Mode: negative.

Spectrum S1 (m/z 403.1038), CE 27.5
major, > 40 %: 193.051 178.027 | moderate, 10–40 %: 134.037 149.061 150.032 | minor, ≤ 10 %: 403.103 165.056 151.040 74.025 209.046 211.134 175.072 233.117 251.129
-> Ion C20H19O9-, likely [M-H]- of C20H20O9; structure open. Confidence 1.00.
Candidates for C20H20O9 [M-H]-, with the chance of each: COc1cc(C(O)C(Oc2ccc(C=CC(=O)O)cc2OC)C(=O)O)ccc1O (in silico) (0.13); other (0.87)
Annotated peaks: 403.103 = precursor; 209.046 = C10H9O5-; 193.051 = C10H9O4-; 178.027 = C9H6O4-•; 165.056 = C9H9O3-; 151.040 = C8H7O3-; 150.032 = C8H6O3-•; 149.061 = C9H9O2-; 134.037 = C8H6O2-•

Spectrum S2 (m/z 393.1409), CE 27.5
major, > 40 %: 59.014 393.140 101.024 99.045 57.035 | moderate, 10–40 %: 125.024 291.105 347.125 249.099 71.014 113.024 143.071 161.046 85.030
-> Ion C16H25O11-, likely [M-H]- of C16H26O11; structure open. Likely class: Saccharolipids. Confidence 0.96.
Annotated peaks: 393.140 = precursor; 249.099 = C10H17O7-; 161.046 = C6H9O5-; 143.071 = C7H11O3-; 125.024 = C6H5O3-; 113.024 = C5H5O3-; 101.024 = C4H5O3-; 99.045 = C5H7O2-; 85.030 = C4H5O2-; 71.014 = C3H3O2-; 59.014 = C2H3O2-; 57.035 = C3H5O-

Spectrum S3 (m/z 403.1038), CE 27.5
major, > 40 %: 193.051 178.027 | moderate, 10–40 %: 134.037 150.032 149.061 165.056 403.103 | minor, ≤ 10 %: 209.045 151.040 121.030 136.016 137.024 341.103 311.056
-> Ion C20H19O9-, likely [M-H]- of C20H20O9; structure open. Confidence 1.00.
Candidates for C20H20O9 [M-H]-, with the chance of each: COc1cc(C(O)C(Oc2ccc(C=CC(=O)O)cc2OC)C(=O)O)ccc1O (in silico) (0.13); other (0.87)
Annotated peaks: 403.103 = precursor; 209.045 = C10H9O5-; 193.051 = C10H9O4-; 178.027 = C9H6O4-•; 165.056 = C9H9O3-; 151.040 = C8H7O3-; 150.032 = C8H6O3-•; 149.061 = C9H9O2-; 134.037 = C8H6O2-•

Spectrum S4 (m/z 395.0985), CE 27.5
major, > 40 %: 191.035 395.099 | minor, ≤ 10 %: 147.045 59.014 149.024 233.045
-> Ion C18H19O10-, likely [M-H]- of C18H20O10; structure open. Confidence 0.92.
Candidates for C18H20O10 [M-H]-, with the chance of each: CC(=O)OCC1OC(Oc2cc(O)c3c(=O)cc(C)oc3c2)C(O)C(O)C1O (in silico) (0.10); other (0.90)
Annotated peaks: 395.099 = precursor; 191.035 = C10H7O4-; 147.045 = C9H7O2-

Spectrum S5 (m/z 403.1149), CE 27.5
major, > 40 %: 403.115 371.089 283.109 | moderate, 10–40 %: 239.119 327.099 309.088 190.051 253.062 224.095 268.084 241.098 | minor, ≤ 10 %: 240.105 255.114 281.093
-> Ion C19H19N2O8-, likely [M-H]- of C19H20N2O8; structure open. Confidence 0.92.
Annotated peaks: 403.115 = precursor; 371.089 = C18H15N2O7- (loss of CH4O); 327.099 = C17H15N2O5- (loss of C2H4O3); 309.088 = C17H13N2O4- (loss of C2H6O4); 283.109 = C16H15N2O3-; 281.093 = C16H13N2O3-; 268.084 = C12H14NO6-; 255.114 = C15H15N2O2-; 253.062 = C14H9N2O3-; 241.098 = C14H13N2O2-; 239.119 = C15H15N2O-; 224.095 = C14H12N2O-•; 190.051 = C10H8NO3-

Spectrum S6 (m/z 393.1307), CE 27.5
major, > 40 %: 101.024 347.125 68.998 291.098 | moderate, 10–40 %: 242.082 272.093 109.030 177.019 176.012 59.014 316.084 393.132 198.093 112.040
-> Tentative composition C18H21N2O8-. Confidence 0.78.
Annotated peaks: 393.132 = precursor; 347.125 = C17H19N2O6- (loss of CH2O2); 316.084 = C16H14NO6- (loss of C2H7NO2); 291.098 = C14H15N2O5-; 272.093 = C15H14NO4-; 242.082 = C14H12NO3-; 198.093 = C13H12NO-; 177.019 = C9H5O4-; 112.040 = C5H6NO2-; 109.030 = C6H5O2-; 101.024 = C4H5O3-; 68.998 = C3HO2-; 59.014 = C2H3O2-

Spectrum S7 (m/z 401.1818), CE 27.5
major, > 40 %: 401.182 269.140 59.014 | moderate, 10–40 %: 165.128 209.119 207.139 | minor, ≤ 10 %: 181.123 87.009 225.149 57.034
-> The ion is C19H29O9-. Confidence 0.95.
Annotated peaks: 401.182 = precursor; 269.140 = C14H21O5-; 225.149 = C13H21O3-; 209.119 = C12H17O3-; 207.139 = C13H19O2-; 181.123 = C11H17O2-; 165.128 = C11H17O-; 87.009 = C3H3O3-; 59.014 = C2H3O2-; 57.034 = C3H5O-

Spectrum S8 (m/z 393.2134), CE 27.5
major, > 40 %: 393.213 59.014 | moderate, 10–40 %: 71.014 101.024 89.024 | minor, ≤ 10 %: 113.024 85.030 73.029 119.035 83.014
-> The ion is C18H33O9-. Likely class: Fatty Acyls. Confidence 0.98.
Annotated peaks: 393.213 = precursor; 119.035 = C4H7O4-; 113.024 = C5H5O3-; 101.024 = C4H5O3-; 89.024 = C3H5O3-; 85.030 = C4H5O2-; 73.029 = C3H5O2-; 71.014 = C3H3O2-; 59.014 = C2H3O2-

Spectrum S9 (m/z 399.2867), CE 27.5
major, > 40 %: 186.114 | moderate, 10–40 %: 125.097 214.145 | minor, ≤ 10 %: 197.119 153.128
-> Formula only (level 4): ion C21H39N2O5-; adduct uncertain.
Annotated peaks: 214.145 = C11H20NO3-; 197.119 = C11H17O3-; 186.114 = C9H16NO3-; 125.097 = C8H13O-

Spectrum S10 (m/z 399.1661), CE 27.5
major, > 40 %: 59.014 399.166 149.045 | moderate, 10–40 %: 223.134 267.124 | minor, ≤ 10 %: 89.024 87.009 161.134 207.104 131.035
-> Ion C19H27O9-, likely [M-H]- of C19H28O9; structure open. Confidence 0.86.
Annotated peaks: 399.166 = precursor; 267.124 = C14H19O5-; 223.134 = C13H19O3-; 149.045 = C5H9O5-; 89.024 = C3H5O3-; 59.014 = C2H3O2-

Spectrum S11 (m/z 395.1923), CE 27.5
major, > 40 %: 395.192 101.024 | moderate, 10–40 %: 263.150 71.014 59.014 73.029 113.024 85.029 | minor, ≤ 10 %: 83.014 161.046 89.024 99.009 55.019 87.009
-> The ion is C17H31O10-. Likely class: Fatty Acyls. Confidence 1.00.
Annotated peaks: 395.192 = precursor; 263.150 = C12H23O6-; 161.046 = C6H9O5-; 113.024 = C5H5O3-; 101.024 = C4H5O3-; 99.009 = C4H3O3-; 89.024 = C3H5O3-; 87.009 = C3H3O3-; 85.029 = C4H5O2-; 83.014 = C4H3O2-; 73.029 = C3H5O2-; 71.014 = C3H3O2-; 59.014 = C2H3O2-; 55.019 = C3H3O-

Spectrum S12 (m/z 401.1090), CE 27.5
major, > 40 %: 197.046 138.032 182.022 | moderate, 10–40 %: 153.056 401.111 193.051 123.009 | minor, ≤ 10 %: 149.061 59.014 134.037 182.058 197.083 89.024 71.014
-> Ion C17H21O11-, likely [M-H]- of C17H22O11; structure open. Likely class: Tannins. Confidence 0.97.
Candidates for C17H22O11 [M-H]-, with the chance of each: COc1cc(C(=O)O)cc(OC)c1OC1OC(COC(C)=O)C(O)C(O)C1O (in silico) (0.11); other (0.89)
Annotated peaks: 401.111 = precursor; 197.083 = C10H13O4-; 197.046 = C9H9O5-; 193.051 = C10H9O4-; 182.022 = C8H6O5-•; 153.056 = C8H9O3-; 149.061 = C9H9O2-; 138.032 = C7H6O3-•; 89.024 = C3H5O3-; 71.014 = C3H3O2-; 59.014 = C2H3O2-

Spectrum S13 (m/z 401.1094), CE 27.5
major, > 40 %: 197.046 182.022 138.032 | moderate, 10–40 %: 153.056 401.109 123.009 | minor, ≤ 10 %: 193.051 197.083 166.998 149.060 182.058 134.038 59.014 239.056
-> Ion C17H21O11-, likely [M-H]- of C17H22O11; structure open. Likely class: Tannins. Confidence 0.98.
Candidates for C17H22O11 [M-H]-, with the chance of each: COc1cc(C(=O)O)cc(OC)c1OC1OC(COC(C)=O)C(O)C(O)C1O (in silico) (0.11); other (0.89)
Annotated peaks: 401.109 = precursor; 197.083 = C10H13O4-; 197.046 = C9H9O5-; 193.051 = C10H9O4-; 182.022 = C8H6O5-•; 153.056 = C8H9O3-; 149.060 = C9H9O2-; 138.032 = C7H6O3-•; 59.014 = C2H3O2-

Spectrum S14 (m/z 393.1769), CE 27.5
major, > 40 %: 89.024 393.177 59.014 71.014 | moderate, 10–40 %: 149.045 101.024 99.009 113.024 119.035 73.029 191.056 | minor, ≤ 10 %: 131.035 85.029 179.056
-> The ion is C17H29O10-. Likely class: Fatty Acyls. Confidence 1.00.
Annotated peaks: 393.177 = precursor; 191.056 = C7H11O6-; 149.045 = C5H9O5-; 131.035 = C5H7O4-; 119.035 = C4H7O4-; 113.024 = C5H5O3-; 101.024 = C4H5O3-; 99.009 = C4H3O3-; 89.024 = C3H5O3-; 85.029 = C4H5O2-; 73.029 = C3H5O2-; 71.014 = C3H3O2-; 59.014 = C2H3O2-

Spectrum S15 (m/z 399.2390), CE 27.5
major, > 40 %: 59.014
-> The ion is C21H35O7-. Confidence 0.95.
Annotated peaks: 59.014 = C2H3O2-

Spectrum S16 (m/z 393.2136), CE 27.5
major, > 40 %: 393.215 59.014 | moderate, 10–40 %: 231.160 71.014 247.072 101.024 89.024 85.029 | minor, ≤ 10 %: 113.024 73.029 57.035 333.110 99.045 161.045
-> Ion C18H33O9-, likely [M-H]- of C18H34O9; structure open. Likely class: Fatty Acyls. Confidence 0.97.
Annotated peaks: 393.215 = precursor; 231.160 = C12H23O4-; 161.045 = C6H9O5-; 113.024 = C5H5O3-; 101.024 = C4H5O3-; 99.045 = C5H7O2-; 89.024 = C3H5O3-; 85.029 = C4H5O2-; 73.029 = C3H5O2-; 71.014 = C3H3O2-; 59.014 = C2H3O2-; 57.035 = C3H5O-

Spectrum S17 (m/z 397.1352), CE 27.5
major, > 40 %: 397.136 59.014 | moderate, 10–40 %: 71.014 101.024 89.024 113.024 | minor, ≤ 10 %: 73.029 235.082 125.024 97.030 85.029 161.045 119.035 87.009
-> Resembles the [M-H]- spectrum of Palatinose (O=C(CO)C(O)C(O)C(O)COC1OC(CO)C(O)C(O)C1O, m/z 341.1089); the precursor differs by +C3H4O. (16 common, 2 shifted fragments) So [M-H]- of C15H26O12.
Annotated peaks: 397.136 = precursor; 235.082 = C9H15O7-; 161.045 = C6H9O5-; 125.024 = C6H5O3-; 119.035 = C4H7O4-; 113.024 = C5H5O3-; 101.024 = C4H5O3-; 97.030 = C5H5O2-; 89.024 = C3H5O3-; 87.009 = C3H3O3-; 85.029 = C4H5O2-; 73.029 = C3H5O2-; 71.014 = C3H3O2-; 59.014 = C2H3O2-

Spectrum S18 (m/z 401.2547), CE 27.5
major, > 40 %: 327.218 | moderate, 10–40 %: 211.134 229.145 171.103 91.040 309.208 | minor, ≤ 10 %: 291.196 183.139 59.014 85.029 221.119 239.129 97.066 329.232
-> The ion is C21H37O7-. Likely class: Fatty Acyls. Confidence 1.00.
Annotated peaks: 327.218 = C18H31O5- (loss of C3H6O2); 309.208 = C18H29O4- (loss of C3H8O3); 291.196 = C18H27O3-; 239.129 = C13H19O4-; 229.145 = C12H21O4-; 211.134 = C12H19O3-; 183.139 = C11H19O2-; 171.103 = C9H15O3-; 91.040 = C3H7O3-; 85.029 = C4H5O2-; 59.014 = C2H3O2-

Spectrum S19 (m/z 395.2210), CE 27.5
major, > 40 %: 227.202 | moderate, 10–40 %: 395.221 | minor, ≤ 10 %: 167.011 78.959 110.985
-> Ion C18H36O7P-, likely [M-H]- of C18H37O7P; structure open. Likely class: Glycerophospholipids. Confidence 0.98.
Candidates for C18H37O7P [M-H]-, with the chance of each: CCCCCCCCCCCCCC(=O)OCC(O)COP(=O)(O)OC (in silico) (0.14); (2-methoxy-3-phosphonooxypropyl) tetradecanoate, CCCCCCCCCCCCCC(=O)OCC(COP(=O)(O)O)OC (0.05); CCCCCCCCCCCCCC(=O)OC(CO)COP(=O)(O)OC (in silico) (0.04); other (0.77)
Annotated peaks: 395.221 = precursor; 227.202 = C14H27O2-; 167.011 = C4H8O5P-; 110.985 = CH4O4P-; 78.959 = O3P-

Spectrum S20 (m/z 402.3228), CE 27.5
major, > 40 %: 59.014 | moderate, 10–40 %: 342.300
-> The ion is C22H44NO5-. Confidence 0.93.
Annotated peaks: 59.014 = C2H3O2-

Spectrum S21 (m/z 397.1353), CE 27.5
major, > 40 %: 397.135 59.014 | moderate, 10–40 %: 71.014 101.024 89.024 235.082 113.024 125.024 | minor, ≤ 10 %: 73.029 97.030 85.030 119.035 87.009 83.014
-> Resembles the [M-H]- spectrum of Palatinose (O=C(CO)C(O)C(O)C(O)COC1OC(CO)C(O)C(O)C1O, m/z 341.1089); the precursor differs by +C3H4O. (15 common, 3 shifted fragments) Likely C15H26O12, observed as [M-H]-.
Annotated peaks: 397.135 = precursor; 235.082 = C9H15O7-; 125.024 = C6H5O3-; 119.035 = C4H7O4-; 113.024 = C5H5O3-; 101.024 = C4H5O3-; 97.030 = C5H5O2-; 89.024 = C3H5O3-; 87.009 = C3H3O3-; 85.030 = C4H5O2-; 83.014 = C4H3O2-; 73.029 = C3H5O2-; 71.014 = C3H3O2-; 59.014 = C2H3O2-

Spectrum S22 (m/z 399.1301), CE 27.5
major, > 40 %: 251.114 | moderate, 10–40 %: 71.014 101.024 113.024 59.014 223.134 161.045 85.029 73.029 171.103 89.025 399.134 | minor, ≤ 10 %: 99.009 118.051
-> Ion C18H23O10-, likely [M-H]- of C18H24O10; structure open. Confidence 0.89.
Annotated peaks: 399.134 = precursor; 251.114 = C10H19O7-; 223.134 = C13H19O3-; 171.103 = C9H15O3-; 161.045 = C6H9O5-; 113.024 = C5H5O3-; 101.024 = C4H5O3-; 99.009 = C4H3O3-; 89.025 = C3H5O3-; 85.029 = C4H5O2-; 73.029 = C3H5O2-; 71.014 = C3H3O2-; 59.014 = C2H3O2-

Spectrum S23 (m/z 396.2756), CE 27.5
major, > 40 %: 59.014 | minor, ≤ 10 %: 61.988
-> The ion is C22H38NO5-. Confidence 0.98.
Annotated peaks: 59.014 = C2H3O2-

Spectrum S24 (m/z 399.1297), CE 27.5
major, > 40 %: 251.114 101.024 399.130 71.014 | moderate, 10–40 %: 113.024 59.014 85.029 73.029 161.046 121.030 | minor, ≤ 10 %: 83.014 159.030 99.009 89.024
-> Ion C18H23O10-, likely [M-H]- of C18H24O10; structure open. Confidence 0.91.
Annotated peaks: 399.130 = precursor; 251.114 = C10H19O7-; 161.046 = C6H9O5-; 159.030 = C6H7O5-; 121.030 = C7H5O2-; 113.024 = C5H5O3-; 101.024 = C4H5O3-; 85.029 = C4H5O2-; 83.014 = C4H3O2-; 73.029 = C3H5O2-; 71.014 = C3H3O2-; 59.014 = C2H3O2-

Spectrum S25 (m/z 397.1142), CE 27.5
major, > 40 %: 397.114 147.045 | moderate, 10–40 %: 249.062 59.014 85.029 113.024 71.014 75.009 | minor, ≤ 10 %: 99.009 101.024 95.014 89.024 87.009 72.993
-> The ion is C18H21O10-. Likely class: Organooxygen compounds. Confidence 1.00.
Annotated peaks: 397.114 = precursor; 249.062 = C9H13O8-; 147.045 = C9H7O2-; 113.024 = C5H5O3-; 101.024 = C4H5O3-; 99.009 = C4H3O3-; 95.014 = C5H3O2-; 89.024 = C3H5O3-; 87.009 = C3H3O3-; 85.029 = C4H5O2-; 75.009 = C2H3O3-; 72.993 = C2HO3-; 71.014 = C3H3O2-; 59.014 = C2H3O2-

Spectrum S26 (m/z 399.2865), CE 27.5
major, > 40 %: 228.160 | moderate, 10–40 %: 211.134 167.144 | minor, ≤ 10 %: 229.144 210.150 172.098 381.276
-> Ion C21H39N2O5-, likely [M-H]- of C21H40N2O5; structure open. Confidence 0.75.
Annotated peaks: 229.144 = C12H21O4-; 228.160 = C12H22NO3-; 211.134 = C12H19O3-; 167.144 = C11H19O-

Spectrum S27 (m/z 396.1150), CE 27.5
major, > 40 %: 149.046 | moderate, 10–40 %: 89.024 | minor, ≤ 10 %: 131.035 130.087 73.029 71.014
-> The ion is best explained as C14H22NO12-.
Annotated peaks: 149.046 = C5H9O5-; 131.035 = C5H7O4-; 89.024 = C3H5O3-

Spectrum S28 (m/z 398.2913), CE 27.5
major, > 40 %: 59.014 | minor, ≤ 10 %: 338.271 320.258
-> The ion is C22H40NO5-. Confidence 0.99.
Annotated peaks: 338.271 = C20H36NO3- (loss of C2H4O2); 59.014 = C2H3O2-

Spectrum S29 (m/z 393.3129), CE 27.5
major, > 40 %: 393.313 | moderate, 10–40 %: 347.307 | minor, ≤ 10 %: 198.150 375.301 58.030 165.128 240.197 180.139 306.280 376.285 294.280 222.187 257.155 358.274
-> Tentative composition C23H41N2O3-. Confidence 0.75.
Annotated peaks: 393.313 = precursor; 375.301 = C23H39N2O2- (loss of H2O); 347.307 = C22H39N2O- (loss of CH2O2); 306.280 = C20H36NO- (loss of C3H5NO2); 294.280 = C19H36NO- (loss of C4H5NO2); 240.197 = C14H26NO2-; 222.187 = C14H24NO-; 198.150 = C11H20NO2-; 180.139 = C11H18NO-; 165.128 = C11H17O-; 58.030 = C2H4NO-

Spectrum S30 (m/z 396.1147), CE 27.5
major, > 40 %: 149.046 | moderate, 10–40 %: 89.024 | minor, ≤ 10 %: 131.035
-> Precursor ion composition C14H22NO12-; no structure assigned.
Annotated peaks: 149.046 = C5H9O5-; 131.035 = C5H7O4-; 89.024 = C3H5O3-

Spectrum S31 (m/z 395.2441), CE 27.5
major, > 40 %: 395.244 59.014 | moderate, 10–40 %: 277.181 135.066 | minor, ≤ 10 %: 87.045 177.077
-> The ion is C22H35O6-. Confidence 1.00.
Annotated peaks: 395.244 = precursor; 277.181 = C17H25O3-; 135.066 = C5H11O4-; 59.014 = C2H3O2-

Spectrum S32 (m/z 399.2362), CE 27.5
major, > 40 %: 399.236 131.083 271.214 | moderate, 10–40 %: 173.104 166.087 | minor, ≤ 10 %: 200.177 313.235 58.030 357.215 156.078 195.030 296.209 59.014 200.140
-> Ion C17H31N6O5-, likely [M-H]- of C17H32N6O5; structure open. Confidence 0.92.
Annotated peaks: 399.236 = precursor; 357.215 = C16H29N4O5- (loss of CH2N2); 313.235 = C14H29N6O2- (loss of C3H2O3); 296.209 = C14H26N5O2-; 271.214 = C13H27N4O2-; 200.177 = C10H22N3O-; 200.140 = C9H18N3O2-; 195.030 = C9H7O5-; 173.104 = C6H13N4O2-; 166.087 = C9H12NO2-; 156.078 = C6H10N3O2-; 131.083 = C5H11N2O2-; 59.014 = C2H3O2-; 58.030 = C2H4NO-

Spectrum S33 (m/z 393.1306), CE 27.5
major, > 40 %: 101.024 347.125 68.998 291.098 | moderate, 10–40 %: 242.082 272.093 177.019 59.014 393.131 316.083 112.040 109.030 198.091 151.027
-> Tentative composition C18H21N2O8-. Confidence 0.78.
Annotated peaks: 393.131 = precursor; 347.125 = C17H19N2O6- (loss of CH2O2); 316.083 = C16H14NO6- (loss of C2H7NO2); 291.098 = C14H15N2O5-; 272.093 = C15H14NO4-; 242.082 = C14H12NO3-; 177.019 = C9H5O4-; 151.027 = C7H5NO3-•; 112.040 = C5H6NO2-; 109.030 = C6H5O2-; 101.024 = C4H5O3-; 68.998 = C3HO2-; 59.014 = C2H3O2-

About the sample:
Organism listed for the study: Astragalus membranaceus
Mass spectrometer: Q Exactive
Data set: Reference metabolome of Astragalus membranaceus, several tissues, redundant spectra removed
